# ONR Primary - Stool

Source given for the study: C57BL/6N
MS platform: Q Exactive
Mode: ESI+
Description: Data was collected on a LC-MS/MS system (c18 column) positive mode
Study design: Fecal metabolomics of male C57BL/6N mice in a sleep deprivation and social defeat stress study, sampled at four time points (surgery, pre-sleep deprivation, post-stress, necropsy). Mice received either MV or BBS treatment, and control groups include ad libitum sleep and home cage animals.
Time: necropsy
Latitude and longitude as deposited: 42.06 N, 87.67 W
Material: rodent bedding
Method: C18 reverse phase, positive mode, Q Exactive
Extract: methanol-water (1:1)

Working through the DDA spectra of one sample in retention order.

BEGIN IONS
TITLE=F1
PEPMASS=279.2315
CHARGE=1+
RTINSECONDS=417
55.0546 6 C4H7+
67.0545 63 C5H7+
69.0701 16 C5H9+
71.0857 10 C5H11+
79.0543 10 C6H7+
80.9482 9
81.0700 100 C6H9+
83.0856 11 C6H11+
93.0699 14 C7H9+
95.0855 84 C7H11+
97.1011 6 C7H13+
107.0856 14 C8H11+
109.1012 41 C8H13+
121.1009 16 C9H13+
123.1166 27 C9H15+
135.1167 15 C10H15+
137.1322 15 C10H17+
145.1010 6 C11H13+
149.1325 12 C11H17+
173.1319 6
261.2210 13 C18H29O+
279.2305 70 C18H31O2+ precursor
END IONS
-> Ion formula C18H31O2+; adduct and structure open. Likely class: Fatty Acyls.

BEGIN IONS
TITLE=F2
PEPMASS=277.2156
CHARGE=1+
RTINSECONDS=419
57.0704 8 C4H9+
67.0546 21 C5H7+
79.0542 28 C6H7+
81.0699 28 C6H9+
85.1014 7 C6H13+
91.0540 7 C7H7+
93.0700 45 C7H9+
95.0855 23 C7H11+
99.0802 9 C6H11O+
105.0697 9 C8H9+
107.0854 34 C8H11+
109.1010 8 C8H13+
113.0959 10 C7H13O+
119.0850 7 C9H11+
121.1011 12 C9H13+
135.1171 23 C10H15+
149.0960 9 C10H13O+
149.1324 23 C11H17+
165.1273 19 C11H17O+
175.1484 8 C13H19+
269.1092 7
277.2159 100 C18H29O2+ precursor
END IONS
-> Ion formula C18H29O2+; adduct and structure open.

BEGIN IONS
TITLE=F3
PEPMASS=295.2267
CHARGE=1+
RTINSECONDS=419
55.0547 11 C4H7+
67.0544 11 C5H7+
69.0701 17 C5H9+
81.0700 32 C6H9+
83.0492 12 C5H7O+
83.0857 10 C6H11+
93.0699 28 C7H9+
95.0491 15 C6H7O+
95.0854 41 C7H11+
97.1012 13 C7H13+
99.0804 12 C6H11O+
109.1010 15 C8H13+
113.0960 9 C7H13O+
121.1013 12 C9H13+
135.1156 9
147.1167 9 C11H15+
151.1117 15 C10H15O+
152.1139 8
161.1319 10 C12H17+
165.1268 34 C11H17O+
277.2157 63 C18H29O2+
295.2258 100 C18H31O3+ precursor
END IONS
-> C18H31O3+; most likely C18H30O3 as [M+H]+. No structure assigned.
Candidates for C18H30O3 [M+H]+, with the chance of each: 8-(5-hexylfuran-2-yl)octanoic acid, CCCCCCc1ccc(CCCCCCCC(=O)O)o1 0.22; 5-pentyl-2-furannonanoic acid, CCCCCc1ccc(CCCCCCCCC(=O)O)o1 0.03; something else 0.75

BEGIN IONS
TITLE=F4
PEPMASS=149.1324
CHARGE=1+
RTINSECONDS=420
52.9517 3
53.0458 3
55.0547 4 C4H7+
65.0390 5 C5H5+
66.0428 3
67.0544 4 C5H7+
69.0703 5 C5H9+
79.0546 15 C6H7+
81.0703 23 C6H9+
91.0545 8 C7H7+
93.0699 63 C7H9+
94.0736 4
107.0854 56 C8H11+
108.0558 4
109.0760 16
110.0839 20
121.0284 30
121.1012 28 C9H13+
133.0757 6
149.1324 100 C11H17+ precursor
END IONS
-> Ion formula C11H17+; adduct and structure open.

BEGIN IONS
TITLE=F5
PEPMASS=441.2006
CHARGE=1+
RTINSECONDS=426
51.0766 3
145.0284 15 C9H5O2+
177.0546 100 C10H9O3+ feruloyl acylium
264.2044 4
265.1540 20 C14H21N2O3+ (piece *NCCCCNC(=O)C=Cc1ccc(O)c(OC)c1)
327.8932 3
END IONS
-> [M+H]+ of C24H28N2O6: Diferuloyl putrescine, COc1cc(C=CC(=O)NCCCCNC(=O)C=Cc2ccc(O)c(OC)c2)ccc1O. Likely class: Cinnamic acids and derivatives.
Candidates for C24H28N2O6 [M+H]+, with the chance of each: Diferuloyl putrescine, COc1cc(C=CC(=O)NCCCCNC(=O)C=Cc2ccc(O)c(OC)c2)ccc1O 0.93; something else 0.07

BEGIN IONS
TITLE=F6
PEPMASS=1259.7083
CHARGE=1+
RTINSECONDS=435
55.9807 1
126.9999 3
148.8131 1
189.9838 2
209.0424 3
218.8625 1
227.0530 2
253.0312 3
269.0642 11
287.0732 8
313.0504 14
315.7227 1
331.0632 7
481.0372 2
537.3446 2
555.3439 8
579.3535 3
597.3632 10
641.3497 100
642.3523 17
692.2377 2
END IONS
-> Unassigned.

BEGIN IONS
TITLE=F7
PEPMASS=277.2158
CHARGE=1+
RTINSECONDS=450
67.0545 26 C5H7+
69.0701 13 C5H9+
71.0858 28 C5H11+
79.0544 38 C6H7+
81.0700 43 C6H9+
91.0541 15 C7H7+
93.0698 84 C7H9+
95.0855 35 C7H11+
99.0804 17 C6H11O+
105.0698 14 C8H9+
107.0855 68 C8H11+
109.1011 13 C8H13+
119.0854 13 C9H11+
121.1011 61 C9H13+
133.1010 11 C10H13+
135.1167 81 C10H15+
147.1168 11 C11H15+
149.1324 28 C11H17+
151.1116 13 C10H15O+
161.1325 12 C12H17+
179.1428 28 C12H19O+
277.2158 100 C18H29O2+ precursor
END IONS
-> Ion formula C18H29O2+; adduct and structure open.

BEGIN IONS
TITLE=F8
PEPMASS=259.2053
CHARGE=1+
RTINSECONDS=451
55.0547 8 C4H7+
71.0860 8 C5H11+
83.0859 7 C6H11+
95.0851 7 C7H11+
105.0698 22 C8H9+
117.0699 9 C9H9+
129.0700 9 C10H9+
131.0854 18 C10H11+
133.0647 8 C9H9O+
133.1011 7 C10H13+
143.0857 10 C11H11+
145.1007 29 C11H13+
147.1171 18 C11H15+
157.1014 8 C12H13+
159.1170 23 C12H15+
161.1319 9 C12H17+
171.1168 8 C13H15+
173.1325 9 C13H17+
185.1324 11 C14H17+
189.1270 69 C13H17O+
241.1947 26 C18H25+
259.2054 100 C18H27O+ precursor
END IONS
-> Ion formula C18H27O+; adduct and structure open. Likely class: Fatty Acyls.

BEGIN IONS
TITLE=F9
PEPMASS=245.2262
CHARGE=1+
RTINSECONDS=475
57.0703 7 C4H9+
67.0545 10 C5H7+
69.0703 7 C5H9+
81.0700 17 C6H9+
91.0541 10 C7H7+
93.0699 13 C7H9+
95.0855 19 C7H11+
105.0699 18 C8H9+
107.0856 12 C8H11+
109.1011 10 C8H13+
119.0854 19 C9H11+
121.1010 16 C9H13+
133.1011 30 C10H13+
135.1164 9 C10H15+
147.1167 26 C11H15+
149.1323 12 C11H17+
161.1324 27 C12H17+
163.1481 13 C12H19+
175.1480 18 C13H19+
189.1635 14 C14H21+
203.1793 6 C15H23+
245.2262 100 C18H29+ precursor
END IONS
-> Ion formula C18H29+; adduct and structure open.

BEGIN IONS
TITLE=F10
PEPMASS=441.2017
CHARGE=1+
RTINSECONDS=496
145.0281 30 C9H5O2+
177.0546 100 C10H9O3+
178.0577 7
216.1187 5
245.7807 4
248.1271 5 C14H18NO3+
265.1538 35 C14H21N2O3+
280.9144 4
335.0805 4
END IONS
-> Level 3: C24H28N2O6 | [M+H]+ | Diferuloyl putrescine or isomer | c1c(C=CC(=O)NCCCCNC(=O)C=Cc2ccc(O)c(OC)c2)ccc(O)c1OC. Belongs to Phenols.

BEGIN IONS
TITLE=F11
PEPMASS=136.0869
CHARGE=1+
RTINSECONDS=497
54.0342 2
67.0293 2 C3H3N2+
67.0544 2
70.9420 2
79.0543 11 C6H7+
81.0697 3 C6H9+
88.9518 3
91.0540 14
93.0697 11
94.0651 3 C6H8N+
94.8996 3
95.0603 17 C5H7N2+
95.0854 3
96.0679 11
107.0490 3
107.0853 26
108.0553 2 C5H6N3+
109.0760 52 C6H9N2+
110.0601 2
119.0602 7 C7H7N2+
129.9787 2
136.0866 100 C7H10N3+ precursor
END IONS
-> Ion formula C7H10N3+; adduct and structure open.

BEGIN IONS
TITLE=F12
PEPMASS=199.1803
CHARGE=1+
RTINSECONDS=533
55.0644 2
55.9803 2
69.0699 3
72.0446 3
74.0967 100 C4H12N+
83.0857 5 C6H11+
91.0542 43 C7H7+
92.0575 5
98.8751 2
100.0756 23 C5H10NO+
115.9639 5
117.9595 24
135.9695 5
149.1319 4
152.0329 2
158.1541 16 C9H20NO+
199.1801 28 C11H23N2O+ precursor
END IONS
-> C11H23N2O+; most likely C11H22N2O as [M+H]+. No structure assigned. Likely class: Organic carbonic acids and derivatives.
Candidates for C11H22N2O [M+H]+, with the chance of each: 3-cyclohexyl-1,1-diethylurea, CCN(CC)C(=O)NC1CCCCC1 0.38; something else 0.62

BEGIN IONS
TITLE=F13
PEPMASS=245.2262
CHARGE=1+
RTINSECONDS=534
57.0703 5 C4H9+
67.0546 14 C5H7+
69.0704 5 C5H9+
81.0699 19 C6H9+
91.0542 21 C7H7+
93.0698 8 C7H9+
95.0855 25 C7H11+
105.0696 7 C8H9+
107.0851 8 C8H11+
109.1014 5 C8H13+
119.0855 21 C9H11+
121.1009 16 C9H13+
133.1015 31 C10H13+
135.1170 5 C10H15+
147.1166 28 C11H15+
149.1320 15 C11H17+
161.1324 25 C12H17+
163.1479 13 C12H19+
175.1482 24 C13H19+
189.1640 15 C14H21+
203.1781 5
245.2260 100 C18H29+ precursor
END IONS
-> Ion formula C18H29+; adduct and structure open.

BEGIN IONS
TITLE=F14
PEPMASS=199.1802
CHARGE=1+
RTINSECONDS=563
62.0374 2
74.0967 100 C4H12N+
91.0541 13 C7H7+
100.0758 30 C5H10NO+
117.9595 6
158.1538 27 C9H20NO+
199.1796 23 C11H23N2O+ precursor
END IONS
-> C11H23N2O+; most likely C11H22N2O as [M+H]+. No structure assigned. Likely class: Organic carbonic acids and derivatives.
Candidates for C11H22N2O [M+H]+, with the chance of each: 3-cyclohexyl-1,1-diethylurea, CCN(CC)C(=O)NC1CCCCC1 0.19; something else 0.81

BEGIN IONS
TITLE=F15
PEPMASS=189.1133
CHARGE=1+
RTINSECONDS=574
67.1000 3
102.9153 3
107.0600 5 C6H7N2+
108.0554 6 C5H6N3+
148.0864 22 C8H10N3+
149.0230 20
151.0679 3
172.0871 5 C10H10N3+
189.1138 100 C10H13N4+ precursor
END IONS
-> Ion formula C10H13N4+; adduct and structure open.

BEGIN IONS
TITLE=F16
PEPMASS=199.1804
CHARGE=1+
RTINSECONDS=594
74.0966 100 C4H12N+
76.9331 6
83.0858 4
100.0757 31 C5H10NO+
115.9641 62
117.9592 26
133.9745 21
158.1538 21 C9H20NO+
199.1801 22 C11H23N2O+ precursor
END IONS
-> C11H23N2O+; most likely C11H22N2O as [M+H]+. No structure assigned. Likely class: Organic carbonic acids and derivatives.
Candidates for C11H22N2O [M+H]+, with the chance of each: 3-cyclohexyl-1,1-diethylurea, CCN(CC)C(=O)NC1CCCCC1 0.19; something else 0.81

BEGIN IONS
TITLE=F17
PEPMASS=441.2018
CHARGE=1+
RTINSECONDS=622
58.9992 5
124.8489 6
145.0284 23 C9H5O2+
155.8876 8
177.0549 100 C10H9O3+ feruloyl acylium
220.9689 6
265.1544 21 C14H21N2O3+ (piece *NCCCCNC(=O)C=Cc1ccc(O)c(OC)c1)
END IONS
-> [M+H]+ of C24H28N2O6: Diferuloyl putrescine, COc1cc(C=CC(=O)NCCCCNC(=O)C=Cc2ccc(O)c(OC)c2)ccc1O. Likely class: Cinnamic acids and derivatives.
Candidates for C24H28N2O6 [M+H]+, with the chance of each: Diferuloyl putrescine, COc1cc(C=CC(=O)NCCCCNC(=O)C=Cc2ccc(O)c(OC)c2)ccc1O 0.92; something else 0.08

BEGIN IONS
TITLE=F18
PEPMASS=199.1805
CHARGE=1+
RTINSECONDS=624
74.0967 100 C4H12N+
100.0756 30 C5H10NO+
100.0814 5
115.9640 33
117.9598 22
133.9744 10
158.1539 26 C9H20NO+
199.1799 11 C11H23N2O+ precursor
END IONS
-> C11H23N2O+; most likely C11H22N2O as [M+H]+. No structure assigned. Likely class: Organic carbonic acids and derivatives.
Candidates for C11H22N2O [M+H]+, with the chance of each: 3-cyclohexyl-1,1-diethylurea, CCN(CC)C(=O)NC1CCCCC1 0.19; something else 0.81

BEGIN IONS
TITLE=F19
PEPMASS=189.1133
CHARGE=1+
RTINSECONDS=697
62.0144 6
66.0397 6
107.0602 9 C6H7N2+
148.0866 37 C8H10N3+
172.0868 36 C10H10N3+
189.1140 100 C10H13N4+ precursor
END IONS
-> Ion formula C10H13N4+; adduct and structure open.

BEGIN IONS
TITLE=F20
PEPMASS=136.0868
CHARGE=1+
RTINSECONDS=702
51.0105 2
54.0342 10 C3H4N+
55.0294 2 C2H3N2+
68.0498 4 C4H6N+
80.0495 2 C5H6N+
94.0400 3 C4H4N3+
94.0652 9 C6H8N+
95.0602 18 C5H7N2+
96.0553 3 C4H6N3+
96.0682 4
108.0558 2 C5H6N3+
109.0759 31 C6H9N2+
119.0602 4 C7H7N2+
136.0869 100 C7H10N3+ precursor
END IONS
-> Ion formula C7H10N3+; adduct and structure open.

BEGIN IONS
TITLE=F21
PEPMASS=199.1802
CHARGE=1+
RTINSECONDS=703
74.0966 100 C4H12N+
91.0540 23 C7H7+
100.0757 29 C5H10NO+
158.0718 7
158.1534 28 C9H20NO+
172.0875 6
199.1798 29 C11H23N2O+ precursor
END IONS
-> C11H23N2O+; most likely C11H22N2O as [M+H]+. No structure assigned. Likely class: Organic carbonic acids and derivatives.
Candidates for C11H22N2O [M+H]+, with the chance of each: 3-cyclohexyl-1,1-diethylurea, CCN(CC)C(=O)NC1CCCCC1 0.15; something else 0.85
